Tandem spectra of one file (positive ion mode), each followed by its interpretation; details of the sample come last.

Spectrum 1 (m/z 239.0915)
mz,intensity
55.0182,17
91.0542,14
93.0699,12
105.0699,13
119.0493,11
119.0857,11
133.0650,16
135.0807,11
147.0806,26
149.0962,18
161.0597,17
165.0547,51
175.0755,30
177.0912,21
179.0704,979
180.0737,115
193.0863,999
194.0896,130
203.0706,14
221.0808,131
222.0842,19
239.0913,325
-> C12H15O5+; most likely C12H14O5 as [M+H]+. No structure assigned. It comes off at 169 s.
Peaks:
- 239.0913 = C12H15O5+ (precursor)
- 221.0808 = C12H13O4+ (H2O lost)
- 193.0863 = C11H13O3+ (CH2O2 lost)
- 179.0704 = C10H11O3+ (C2H4O2 lost)
- 165.0547 = C9H9O3+ (C3H6O2 lost)
Ranked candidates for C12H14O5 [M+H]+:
- 3-carboxy-4-methyl-5-propylene-2-furanpropanoic acid, CC=Cc1oc(CCC(=O)O)c(C(=O)O)c1C 40%
- 3,4-dimethyl-5-carboxyethyl-2-furanacrylic acid, Cc1c(C=CC(=O)O)oc(CCC(=O)O)c1C 5%
- none of these 55%

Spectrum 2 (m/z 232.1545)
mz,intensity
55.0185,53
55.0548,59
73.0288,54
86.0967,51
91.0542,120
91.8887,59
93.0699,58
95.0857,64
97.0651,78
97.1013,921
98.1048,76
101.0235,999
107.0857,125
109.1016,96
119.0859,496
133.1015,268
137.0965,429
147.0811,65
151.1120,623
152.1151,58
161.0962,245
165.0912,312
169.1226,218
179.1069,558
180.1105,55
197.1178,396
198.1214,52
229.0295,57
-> C11H22NO4+; most likely C11H18O4 as [M+NH4]+. No structure assigned. It comes off at 170 s.
Peaks:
- 197.1178 = C11H17O3+ (H2O + NH3 lost)
- 179.1069 = C11H15O2+ (2 H2O + NH3 lost)
- 169.1226 = C10H17O2+ (CH5NO2 lost)
- 165.0912 = C10H13O2+ (CH9NO2 lost)
- 161.0962 = C11H13O+ (H9NO3 lost)
- 151.1120 = C10H15O+ (CH7NO3 lost)
- 147.0811 = C10H11O+ (CH11NO3 lost)
- 137.0965 = C9H13O+ (C2H9NO3 lost)
- 133.1015 = C10H13+ (CH9NO4 lost)
- 119.0859 = C9H11+
- 109.1016 = C8H13+
- 107.0857 = C8H11+
- 101.0235 = C4H5O3+
- 97.1013 = C7H13+
- 97.0651 = C6H9O+
- 95.0857 = C7H11+
- 93.0699 = C7H9+
- 91.0542 = C7H7+
- 73.0288 = C3H5O2+
- 55.0548 = C4H7+
- 55.0185 = C3H3O+
Ranked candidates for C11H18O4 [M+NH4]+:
- CC(=O)CCCCCC(=O)CCC(=O)O (in silico) 10%
- none of these 90%

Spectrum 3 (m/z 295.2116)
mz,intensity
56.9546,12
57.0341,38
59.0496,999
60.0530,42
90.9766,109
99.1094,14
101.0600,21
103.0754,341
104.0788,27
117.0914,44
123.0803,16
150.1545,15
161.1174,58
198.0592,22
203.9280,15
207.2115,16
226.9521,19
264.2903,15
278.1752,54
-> C14H31O6+; most likely C14H30O6 as [M+H]+. No structure assigned. Class: Organooxygen compounds. It comes off at 169 s.
Peaks:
- 161.1174 = C8H17O3+
- 117.0914 = C6H13O2+
- 103.0754 = C5H11O2+
- 59.0496 = C3H7O+

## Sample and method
Sample origin: Homo sapiens
Acquired on: Q Exactive
Study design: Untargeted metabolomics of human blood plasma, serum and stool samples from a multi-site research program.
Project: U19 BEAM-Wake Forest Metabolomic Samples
